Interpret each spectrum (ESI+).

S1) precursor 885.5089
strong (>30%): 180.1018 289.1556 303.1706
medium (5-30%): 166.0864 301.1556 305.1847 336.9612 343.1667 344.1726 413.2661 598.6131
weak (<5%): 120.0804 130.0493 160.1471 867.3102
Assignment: No annotation. RT 4.6 min.

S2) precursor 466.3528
strong (>30%): 377.2837 [C27H37O+] 395.2945 [C27H39O2+] 413.3048 [C27H41O3+]
medium (5-30%): 95.0859 [C7H11+] 97.1016 [C7H13+] 109.1016 [C8H13+] 143.0856 [C11H11+] 145.1013 [C11H13+] 157.1010 [C12H13+] 159.1172 [C12H15+] 169.1013 [C13H13+] 171.1171 [C13H15+] 183.1171 [C14H15+] 197.1327 [C15H17+] 223.1487 [C17H19+] 225.1636 [C17H21+] 235.1686 251.1792 [C19H23+] 269.1909 287.2006 295.2049 313.2160 339.2311 431.3152 [C27H43O4+]
weak (<5%): 195.1169 [C15H15+] 359.2730
Assignment: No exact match. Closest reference: trihydroxycholestanoic acid, CC(CCCC(C)C1CCC2C3C(O)CC4CC(O)CCC4(C)C3CC(O)C12C)C(=O)O ([M+NH4]+ 468.3684), shifted by -2.0157 (-H2). So [M+NH4]+ of C27H44O5. Treat the relationship as a lead only. RT 4.6 min.

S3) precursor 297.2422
strong (>30%): 67.0550 [C5H7+] 71.0863 [C5H11+] 81.0705 [C6H9+] 95.0861 [C7H11+] 99.0809 [C6H11O+] 109.1015 [C8H13+] 147.1168 [C11H15+] 261.2216 [C18H29O+] 279.2318 [C18H31O2+]
medium (5-30%): 55.0550 [C4H7+] 69.0706 [C5H9+] 79.0548 [C6H7+] 83.0860 [C6H11+] 93.0704 [C7H9+] 97.1016 [C7H13+] 105.0702 [C8H9+] 107.0860 [C8H11+] 113.0963 [C7H13O+] 119.0858 [C9H11+] 121.1015 [C9H13+] 123.1172 [C9H15+] 125.0963 [C8H13O+] 131.0855 [C10H11+] 133.1014 [C10H13+] 135.1170 [C10H15+] 137.1328 [C10H17+] 139.1118 [C9H15O+] 149.1327 [C11H17+] 153.1275 [C10H17O+] 163.1116 [C11H15O+] 163.1481 [C12H19+] 165.1277 [C11H17O+] 173.1331 184.0760 189.1124 243.2106 [C18H27+]
Assignment: The ion is C18H33O3+. Estimated probability 1.00. RT 4.8 min.

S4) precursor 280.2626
strong (>30%): 280.2632 [C18H34NO+ (precursor)]
medium (5-30%): 55.0550 [C4H7+] 67.0549 [C5H7+] 69.0707 [C5H9+] 79.0549 [C6H7+] 81.0705 [C6H9+] 83.0862 [C6H11+] 93.0703 [C7H9+] 95.0860 [C7H11+] 109.1015 [C8H13+] 121.1015 [C9H13+] 250.2530 [C17H32N+] 262.2522
weak (<5%): 56.0502 [C3H6N+] 57.0707 [C4H9+] 58.0294 [C2H4NO+] 80.0499 [C5H6N+] 82.0657 [C5H8N+] 82.0737 83.0498 [C5H7O+] 86.0606 [C4H8NO+] 91.0545 [C7H7+] 94.0656 [C6H8N+] 96.0893 98.0605 [C5H8NO+] 100.0760 [C5H10NO+] 105.0704 [C8H9+] 107.0861 [C8H11+] 119.0856 [C9H11+] 123.1170 [C9H15+] 124.1199 133.1008 [C10H13+] 137.1321 [C10H17+] 147.1169 [C11H15+] 154.1218 262.2252
Assignment: The ion is C18H34NO+. Estimated probability 0.99. RT 4.7 min.

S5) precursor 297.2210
strong (>30%): 297.2209 [C21H29O+ (precursor)]
medium (5-30%): 55.0551 [C4H7+] 67.0550 [C5H7+] 69.0705 [C5H9+] 71.0860 [C5H11+] 79.0547 [C6H7+] 81.0705 [C6H9+] 83.0862 [C6H11+] 91.0545 [C7H7+] 93.0704 [C7H9+] 95.0861 [C7H11+] 97.1015 [C7H13+] 99.0809 [C6H11O+] 105.0701 [C8H9+] 107.0857 [C8H11+] 109.1015 [C8H13+] 119.0858 [C9H11+] 121.1017 [C9H13+] 123.1172 [C9H15+] 131.0858 [C10H11+] 133.1014 [C10H13+] 135.1174 [C10H15+] 137.1322 [C10H17+] 143.0851 [C11H11+] 145.1013 [C11H13+] 147.1169 [C11H15+] 151.1114 [C10H15O+] 157.1010 [C12H13+] 159.1165 [C12H15+] 161.1326 [C12H17+] 173.1322 [C13H17+] 187.1480 [C14H19+] 223.1469 261.2213 279.2090 279.2362
Assignment: Ion formula probably C21H29O+. Estimated probability 0.77. RT 4.6 min.

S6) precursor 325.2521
strong (>30%): 147.1168 [C11H15+] 325.2524 [C23H33O+ (precursor)]
medium (5-30%): 95.0860 [C7H11+] 105.0702 [C8H9+] 107.0858 [C8H11+] 109.1014 [C8H13+] 119.0857 [C9H11+] 145.1012 [C11H13+] 159.1169 [C12H15+] 161.1324 [C12H17+] 165.1272 [C11H17O+] 197.1325 [C15H17+] 199.1481 [C15H19+] 211.1479 [C16H19+] 213.1639 [C16H21+] 215.1792 [C16H23+] 255.2106 [C19H27+] 307.2418 [C23H31+]
weak (<5%): 81.0706 [C6H9+] 93.0705 [C7H9+] 121.1015 [C9H13+] 133.1013 [C10H13+] 173.1324 [C13H17+] 201.1639 [C15H21+]
Assignment: The ion is C23H33O+. Estimated probability 0.99. RT 4.7 min.

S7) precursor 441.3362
strong (>30%): 95.0861 [C7H11+] 165.0911 [C10H13O2+]
medium (5-30%): 67.0548 [C5H7+] 69.0705 [C5H9+] 81.0706 [C6H9+] 83.0861 [C6H11+] 93.0705 [C7H9+] 105.0702 [C8H9+] 107.0860 [C8H11+] 109.1014 [C8H13+] 119.0860 [C9H11+] 121.1015 [C9H13+] 123.1172 [C9H15+] 133.1012 [C10H13+] 135.1168 [C10H15+] 137.1329 [C10H17+] 145.1011 [C11H13+] 147.1169 [C11H15+] 149.0964 [C10H13O+] 149.1334 [C11H17+] 151.0751 [C9H11O2+] 159.1162 [C12H15+] 161.1317 173.1316 177.0913 [C11H13O2+] 189.1640 [C14H21+] 191.1076 [C12H15O2+] 203.1071 [C13H15O2+] 203.1795 [C15H23+] 205.1225 [C13H17O2+] 215.1796 [C16H23+] 277.2173 [C18H29O2+] 299.2576 [C18H35O3+] 300.2612 441.3354 [C29H45O3+ (precursor)]
weak (<5%): 131.0861 [C10H11+]
Assignment: C29H45O3+; most likely C29H44O3 as [M+H]+. No structure assigned. Likely class: Prenol lipids. Estimated probability 0.78. RT 4.8 min.
Ranked candidates for C29H44O3 [M+H]+: Vatiquinone, CC(C)=CCCC(C)=CCCC(C)=CCCC(C)(O)CCC1=C(C)C(=O)C(C)=C(C)C1=O: 0.39; 13'-hydroxy-alpha-tocotrienol, CC(=CCCC(C)=CCCC(C)=CCCC1(C)CCc2c(C)c(O)c(C)c(C)c2O1)CO: 0.13; CC(C)=CCCC(C)=CCCC(C)=CCCC1(C)CCc2c(CO)c(O)c(C)c(C)c2O1: 0.06; not listed: 0.42

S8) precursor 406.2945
strong (>30%): 325.2526 [C23H33O+] 371.2582 [C24H35O3+]
medium (5-30%): 145.1014 [C11H13+] 147.1165 [C11H15+] 307.2413 [C23H31+] 335.2346 353.2463 389.2696 [C24H37O4+]
weak (<5%): 159.1174 [C12H15+]
Assignment: The ion is C24H40NO4+. Likely class: Steroids and steroid derivatives. Estimated probability 1.00. RT 4.7 min.

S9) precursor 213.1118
strong (>30%): 73.0655 [C4H9O+] 139.0390 [C7H7O3+] 141.0546 [C7H9O3+] 213.1122 [C11H17O4+ (precursor)]
medium (5-30%): 59.0499 [C3H7O+] 67.0550 [C5H7+] 81.0341 [C5H5O+] 95.0495 [C6H7O+] 97.0652 [C6H9O+] 109.0287 [C6H5O2+] 113.0600 [C6H9O2+] 124.0520 [C7H8O2+•] 125.0599 [C7H9O2+] 140.0468
weak (<5%): 93.0703 [C7H9+]
Assignment: The ion is C11H17O4+. Estimated probability 0.99. RT 4.7 min.

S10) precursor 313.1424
strong (>30%): 123.0444 [C7H7O2+] 137.0598 [C8H9O2+] 151.0756 [C9H11O2+] 189.0912 [C12H13O2+] 267.1378 [C18H19O2+] 295.1328 [C19H19O3+] 313.1439 [C19H21O4+ (precursor)]
medium (5-30%): 67.0550 [C5H7+] 81.0703 [C6H9+] 93.0704 [C7H9+] 95.0862 [C7H11+] 105.0700 [C8H9+] 107.0496 [C7H7O+] 107.0861 [C8H11+] 119.0858 [C9H11+] 121.0651 [C8H9O+] 143.0857 [C11H11+] 145.1011 [C11H13+] 149.0597 [C9H9O2+] 161.0596 [C10H9O2+] 164.0838 171.0807 [C12H11O+] 171.1169 [C13H15+] 174.0675 175.0750 [C11H11O2+] 177.0912 [C11H13O2+] 185.1324 [C14H17+] 188.0831 190.0991 [C12H14O2+•] 203.1066 [C13H15O2+] 211.0757 [C14H11O2+] 225.1275 [C16H17O+] 248.0820 253.1227 [C17H17O2+] 267.2112 281.1177 [C18H17O3+]
Assignment: The ion is C19H21O4+. Estimated probability 0.99. RT 4.6 min.

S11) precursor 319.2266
strong (>30%): 109.1015 [C8H13+] 121.1014 [C9H13+] 255.2107 [C19H27+] 273.2211 [C19H29O+] 301.2161 [C20H29O2+] 319.2265 [C20H31O3+ (precursor)]
medium (5-30%): 59.0499 [C3H7O+] 67.0550 [C5H7+] 81.0705 [C6H9+] 93.0704 [C7H9+] 95.0860 [C7H11+] 105.0701 [C8H9+] 107.0859 [C8H11+] 119.0858 [C9H11+] 123.1170 [C9H15+] 125.0962 [C8H13O+] 131.0857 [C10H11+] 133.1013 [C10H13+] 135.1169 [C10H15+] 139.1119 [C9H15O+] 145.1013 [C11H13+] 147.1168 [C11H15+] 149.1325 [C11H17+] 159.1169 [C12H15+] 161.1326 [C12H17+] 165.1274 [C11H17O+] 173.1324 [C13H17+] 177.1272 [C12H17O+] 191.1429 [C13H19O+] 193.1221 [C12H17O2+] 199.1482 [C15H19+] 213.1639 [C16H21+] 215.1794 [C16H23+] 227.1792 [C17H23+] 259.2054 [C18H27O+] 283.2055 [C20H27O+]
Assignment: C20H31O3+; most likely C20H30O3 as [M+H]+. No structure assigned. Likely class: Prenol lipids. Estimated probability 0.76. RT 4.8 min.
Ranked candidates: Isosteviol, CC12CCC3C(CCC4C(C)(C(=O)O)CCCC34C)(CC1=O)C2 as [M+H]+: 0.12; Steviol, C=C1CC23CCC4C(C)(C(=O)O)CCCC4(C)C2CCC1(O)C3 as [M+H]+: 0.09; C=C1CCC2C(C)(C(=O)O)CCCC2(C)C1CCC(=CCO)CO as [M+H-H2O]+: 0.07; CC(C)C1=CC2(O)CCC3C(C)(C)CCCC34C(=O)OC24CC1 as [M+H]+: 0.05; not listed: 0.67

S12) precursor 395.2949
strong (>30%): 143.0855 [C11H11+] 145.1012 [C11H13+] 169.1013 [C13H13+] 225.1637 [C17H21+] 313.2161 [C21H29O2+] 377.2840 [C27H37O+] 395.2945 [C27H39O2+ (precursor)]
medium (5-30%): 81.0705 [C6H9+] 83.0863 [C6H11+] 93.0701 [C7H9+] 95.0859 [C7H11+] 97.1016 [C7H13+] 99.0447 [C5H7O2+] 107.0860 [C8H11+] 109.1017 [C8H13+] 121.1011 [C9H13+] 155.0704 157.1012 [C12H13+] 159.1167 [C12H15+] 171.1168 [C13H15+] 183.1169 [C14H15+] 185.1327 [C14H17+] 195.1168 [C15H15+] 197.1327 [C15H17+] 209.1328 [C16H17+] 211.1481 [C16H19+] 223.1481 [C17H19+] 249.1640 [C19H21+] 251.1796 [C19H23+] 253.1951 [C19H25+] 267.2111 [C20H27+] 269.1904 [C19H25O+] 287.2010 [C19H27O2+] 295.2056 [C21H27O+] 327.2315 [C22H31O2+] 339.2314 [C23H31O2+]
Assignment: The ion is C27H39O2+. Likely class: Steroids and steroid derivatives. Estimated probability 0.99. RT 4.6 min.

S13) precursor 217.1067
strong (>30%): 81.0343 [C5H5O+] 97.0290 [C5H5O2+] 113.0601 [C6H9O2+] 141.0545 [C7H9O3+]
medium (5-30%): 53.0394 [C4H5+] 55.0185 [C3H3O+] 59.0499 [C3H7O+] 69.0342 [C4H5O+] 71.0499 [C4H7O+] 82.8879 82.9673 83.0496 [C5H7O+] 85.0291 [C4H5O2+] 87.0446 [C4H7O2+] 93.0704 [C7H9+] 97.0655 [C6H9O+] 99.0446 [C5H7O2+] 105.0708 [C8H9+] 107.0866 [C8H11+] 109.0288 [C6H5O2+] 111.0444 [C6H7O2+] 125.0605 [C7H9O2+] 127.0391 [C6H7O3+] 129.0700 133.1015 143.0859 146.1268 147.1167 157.1013 159.0661 [C7H11O4+] 159.1169 167.0707 [C9H11O3+] 171.1166 217.1046
weak (<5%): 62.9061
Assignment: The ion is C10H17O5+. Estimated probability 0.98. RT 4.8 min.

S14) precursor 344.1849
strong (>30%): 185.0962 [C13H13O+]
medium (5-30%): 86.0970 [C5H12N+] 132.1021 [C6H14NO2+]
Assignment: The ion is C20H26NO4+. Likely class: Carboxylic acids and derivatives. Estimated probability 0.99. RT 4.5 min.

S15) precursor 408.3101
strong (>30%): 145.1012 [C11H13+] 309.2576 [C23H33+] 355.2631 [C24H35O2+] 373.2738 [C24H37O3+]
medium (5-30%): 81.0705 [C6H9+] 147.1168 [C11H15+] 149.1325 [C11H17+] 199.1485 [C15H19+] 201.1639 [C15H21+] 213.1639 [C16H21+] 215.1795 [C16H23+] 227.1793 319.2423 337.2525 [C24H33O+] 391.2838 [C24H39O4+]
weak (<5%): 95.0861 [C7H11+] 107.0857 [C8H11+] 109.1016 [C8H13+] 161.1328 [C12H17+]
Assignment: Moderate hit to 12-Ketolithocholic acid, CC(CCC(=O)O)C1CCC2C3CCC4CC(O)CCC4(C)C3CC(=O)C12C; C24H38O4 as [M+NH4]+. The formula is firmer than the structure. (Lipids and lipid-like molecules / Steroids and steroid derivatives). RT 4.6 min.

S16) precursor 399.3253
strong (>30%): 81.0705 [C6H9+] 95.0860 [C7H11+] 107.0859 [C8H11+] 109.1015 [C8H13+] 147.1170 [C11H15+] 159.1169 [C12H15+] 381.3153 [C27H41O+] 399.3257 [C27H43O2+ (precursor)]
medium (5-30%): 67.0548 [C5H7+] 69.0705 [C5H9+] 83.0861 [C6H11+] 93.0703 [C7H9+] 105.0703 [C8H9+] 119.0860 [C9H11+] 121.1014 [C9H13+] 123.1169 [C9H15+] 133.1013 [C10H13+] 135.1167 [C10H15+] 145.1011 [C11H13+] 149.1328 [C11H17+] 161.1327 [C12H17+] 165.1274 [C11H17O+] 173.1328 [C13H17+] 175.1482 [C13H19+] 187.1482 [C14H19+] 199.1479 [C15H19+] 201.1633 [C15H21+] 213.1639 [C16H21+] 227.1796 [C17H23+] 241.1948 [C18H25+] 253.1955 [C19H25+] 255.2111 [C19H27+] 271.2056 [C19H27O+] 273.2204 281.2265 [C21H29+] 363.3050 [C27H39+]
Assignment: The ion is C27H43O2+. Likely class: Steroids and steroid derivatives. Estimated probability 1.00. RT 4.6 min.

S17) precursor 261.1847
strong (>30%): 261.1850 [C17H25O2+ (precursor)]
medium (5-30%): 55.0550 [C4H7+] 67.0549 [C5H7+] 79.0548 [C6H7+] 81.0340 [C5H5O+] 81.0705 [C6H9+] 91.0546 [C7H7+] 93.0704 [C7H9+] 95.0861 [C7H11+] 99.0445 [C5H7O2+] 101.0603 [C5H9O2+] 105.0702 [C8H9+] 107.0860 [C8H11+] 109.1017 [C8H13+] 119.0858 [C9H11+] 121.1014 [C9H13+] 131.0857 [C10H11+] 133.1013 [C10H13+] 135.1169 [C10H15+] 145.1010 [C11H13+] 147.1167 [C11H15+] 159.1166 [C12H15+] 160.1246 [C12H16+•] 161.1323 [C12H17+] 173.1324 [C13H17+] 183.1174 [C14H15+] 199.1491 [C15H19+] 201.1272 [C14H17O+] 201.1639 [C15H21+] 215.1789 [C16H23+] 225.1636 [C17H21+] 243.1738 [C17H23O+] 243.2108
weak (<5%): 123.0801 [C8H11O+] 149.0231 149.1325 [C11H17+]
Assignment: The ion is C17H25O2+. Estimated probability 1.00. RT 4.6 min.

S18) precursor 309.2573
strong (>30%): 145.1012 [C11H13+] 309.2576 [C23H33+ (precursor)]
medium (5-30%): 107.0860 [C8H11+] 147.1168 [C11H15+] 149.1326 [C11H17+] 161.1325 [C12H17+] 199.1482 [C15H19+] 201.1639 [C15H21+] 213.1637 [C16H21+] 215.1796 [C16H23+] 227.1792 [C17H23+]
weak (<5%): 67.0549 [C5H7+] 81.0705 [C6H9+] 83.0861 [C6H11+] 93.0703 [C7H9+] 95.0860 [C7H11+] 105.0702 [C8H9+] 109.1017 [C8H13+] 119.0860 [C9H11+] 121.1015 [C9H13+] 131.0854 [C10H11+] 133.1012 [C10H13+] 135.1170 [C10H15+] 157.1012 [C12H13+] 159.1169 [C12H15+] 163.1479 [C12H19+] 175.1483 [C13H19+] 187.1479 [C14H19+] 253.1949 [C19H25+]
Assignment: The ion is C23H33+. May be an in-source fragment. Estimated probability 0.96. RT 4.8 min.

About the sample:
Species: Homo sapiens
Acquired on: Q Exactive
Run details: time: visit T1; material: feces; extract: methanol-water (1:1); treatment: anti-inflammatory diet; clinical group: rheumatoid arthritis; method: C18 reverse phase, ESI positive, Q Exactive
Study: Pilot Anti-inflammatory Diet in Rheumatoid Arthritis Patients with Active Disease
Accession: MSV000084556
